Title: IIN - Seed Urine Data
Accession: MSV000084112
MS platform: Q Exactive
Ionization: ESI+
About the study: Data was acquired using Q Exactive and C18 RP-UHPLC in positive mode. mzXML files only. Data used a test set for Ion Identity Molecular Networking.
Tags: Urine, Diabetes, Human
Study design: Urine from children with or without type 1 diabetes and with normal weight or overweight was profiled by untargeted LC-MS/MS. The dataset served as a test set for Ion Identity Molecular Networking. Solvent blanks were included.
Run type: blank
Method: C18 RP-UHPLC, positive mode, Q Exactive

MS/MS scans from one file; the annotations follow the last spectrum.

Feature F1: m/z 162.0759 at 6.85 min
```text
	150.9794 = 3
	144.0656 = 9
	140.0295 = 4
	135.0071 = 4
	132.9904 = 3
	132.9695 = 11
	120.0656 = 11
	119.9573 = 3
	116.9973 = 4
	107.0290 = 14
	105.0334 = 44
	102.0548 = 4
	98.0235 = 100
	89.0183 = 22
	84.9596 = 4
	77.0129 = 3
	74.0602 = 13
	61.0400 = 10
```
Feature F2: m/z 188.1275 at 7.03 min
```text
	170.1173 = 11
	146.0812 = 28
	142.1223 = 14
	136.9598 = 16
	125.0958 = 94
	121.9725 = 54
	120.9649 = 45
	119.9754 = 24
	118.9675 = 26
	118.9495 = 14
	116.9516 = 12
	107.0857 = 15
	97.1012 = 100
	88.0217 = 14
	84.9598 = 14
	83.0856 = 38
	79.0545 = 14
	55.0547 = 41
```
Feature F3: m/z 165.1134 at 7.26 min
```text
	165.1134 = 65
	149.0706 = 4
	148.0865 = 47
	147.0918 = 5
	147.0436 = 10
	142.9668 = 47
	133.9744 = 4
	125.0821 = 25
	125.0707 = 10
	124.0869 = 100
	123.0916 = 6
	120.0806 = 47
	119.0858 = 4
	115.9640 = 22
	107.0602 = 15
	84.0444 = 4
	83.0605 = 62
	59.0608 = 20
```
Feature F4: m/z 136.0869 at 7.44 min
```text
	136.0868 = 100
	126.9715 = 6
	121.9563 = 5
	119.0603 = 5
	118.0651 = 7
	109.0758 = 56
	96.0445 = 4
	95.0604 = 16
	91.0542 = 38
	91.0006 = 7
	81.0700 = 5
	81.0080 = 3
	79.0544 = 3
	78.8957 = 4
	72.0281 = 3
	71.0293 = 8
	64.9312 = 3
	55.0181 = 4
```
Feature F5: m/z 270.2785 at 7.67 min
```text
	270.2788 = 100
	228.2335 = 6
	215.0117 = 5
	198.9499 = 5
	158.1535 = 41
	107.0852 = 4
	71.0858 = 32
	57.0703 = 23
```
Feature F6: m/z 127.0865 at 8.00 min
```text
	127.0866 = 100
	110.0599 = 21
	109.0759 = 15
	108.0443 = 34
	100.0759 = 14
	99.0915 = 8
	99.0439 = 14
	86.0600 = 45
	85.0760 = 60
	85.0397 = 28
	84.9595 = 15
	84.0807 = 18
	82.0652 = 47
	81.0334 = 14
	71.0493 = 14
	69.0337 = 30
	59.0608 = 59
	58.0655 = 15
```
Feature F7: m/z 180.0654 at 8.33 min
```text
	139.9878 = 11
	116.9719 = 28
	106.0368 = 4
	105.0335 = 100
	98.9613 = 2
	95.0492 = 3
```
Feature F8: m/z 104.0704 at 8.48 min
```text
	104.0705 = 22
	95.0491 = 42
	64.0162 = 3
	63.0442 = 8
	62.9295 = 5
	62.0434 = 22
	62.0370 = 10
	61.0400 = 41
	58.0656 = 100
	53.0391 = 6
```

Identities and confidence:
F1 (162.0759): Ion C6H12NO4+, likely [M+H]+ of C6H11NO4; structure open.
Structure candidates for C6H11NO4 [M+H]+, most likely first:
- N-acetyl-threonine, CC(=O)NC(C(=O)O)C(C)O 0.06
- 3-hydroxybutyroyl glycine, CC(O)CC(=O)NCC(=O)O 0.04
- other 0.90
Assigned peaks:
- 74.0602 C3H8NO+ (loss of C3H4O3)
- 98.0235 C4H4NO2+ (loss of C2H8O2)
- 120.0656 C4H10NO3+ (loss of C2H2O)
- 144.0656 C6H10NO3+ (loss of H2O)
F2 (188.1275): Ion formula C9H18NO3+; adduct and structure open.
Assigned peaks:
- 55.0547 C4H7+
- 79.0545 C6H7+
- 83.0856 C6H11+
- 97.1012 C7H13+ (loss of C2H5NO3)
- 107.0857 C8H11+ (loss of CH7NO3)
- 125.0958 C8H13O+ (loss of CH5NO2)
- 142.1223 C8H16NO+ (loss of CH2O2)
- 146.0812 C6H12NO3+ (loss of C3H6)
- 170.1173 C9H16NO2+ (loss of H2O)
F3 (165.1134): Ion formula C8H13N4+; adduct and structure open.
Assigned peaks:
- 59.0608 C2H7N2+
- 83.0605 C4H7N2+ (loss of C4H6N2)
- 107.0602 C6H7N2+ (loss of C2H6N2)
- 123.0916 C7H11N2+ (loss of CH2N2)
- 124.0869 C6H10N3+ (loss of C2H3N)
- 125.0821 C5H9N4+ (loss of C3H4)
- 148.0865 C8H10N3+ (loss of NH3)
- 165.1134 C8H13N4+ (precursor)
F4 (136.0869): Ion formula C7H10N3+; adduct and structure open.
Assigned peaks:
- 79.0544 C6H7+ (loss of CH3N3)
- 81.0700 C6H9+ (loss of CHN3)
- 95.0604 C5H7N2+ (loss of C2H3N)
- 109.0758 C6H9N2+ (loss of HCN)
- 119.0603 C7H7N2+ (loss of NH3)
- 136.0868 C7H10N3+ (precursor)
F5 (270.2785): Ion C17H36NO+, likely [M+H]+ of C17H35NO; structure open.
Structure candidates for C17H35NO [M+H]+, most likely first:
- N,N-bis(2-ethylhexyl)formamide, CCCCC(CC)CN(C=O)CC(CC)CCCC 0.28
- N,N-dioctylformamide, CCCCCCCCN(C=O)CCCCCCCC 0.06
- N-octylnonanamide, CCCCCCCCNC(=O)CCCCCCCC 0.04
- other 0.62
Assigned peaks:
- 57.0703 C4H9+
- 71.0858 C5H11+
- 107.0852 C8H11+
- 158.1535 C9H20NO+
- 270.2788 C17H36NO+ (precursor)
F6 (127.0865): Ion formula C6H11N2O+; adduct and structure open.
Assigned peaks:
- 58.0655 C3H8N+ (loss of C3H3NO)
- 59.0608 C2H7N2+ (loss of C4H4O)
- 69.0337 C4H5O+ (loss of C2H6N2)
- 71.0493 C4H7O+ (loss of C2H4N2)
- 81.0334 C5H5O+ (loss of CH6N2)
- 82.0652 C5H8N+ (loss of CH3NO)
- 84.0807 C5H10N+ (loss of HNCO)
- 85.0397 C3H5N2O+ (loss of C3H6)
- 85.0760 C4H9N2+ (loss of C2H2O)
- 86.0600 C4H8NO+ (loss of C2H3N)
- 99.0915 C5H11N2+ (loss of CO)
- 100.0759 C5H10NO+ (loss of HCN)
- 109.0759 C6H9N2+ (loss of H2O)
- 110.0599 C6H8NO+ (loss of NH3)
- 127.0866 C6H11N2O+ (precursor)
F7 (180.0654): Ion formula C9H10NO3+; adduct and structure open. Likely class: Benzene and substituted derivatives.
Assigned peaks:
- 105.0335 C7H5O+ (loss of C2H5NO2)
F8 (104.0704): Ion C4H10NO2+, likely [M+H]+ of C4H9NO2; structure open. Likely class: Carboxylic acids and derivatives.
Structure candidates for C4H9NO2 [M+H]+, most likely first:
- 2-aminobutyric acid, CCC(N)C(=O)O 0.43
- Dimethylglycine, CN(C)CC(=O)O 0.08
- other 0.49
Assigned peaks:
- 58.0656 C3H8N+ (loss of CH2O2)
- 104.0705 C4H10NO2+ (precursor)
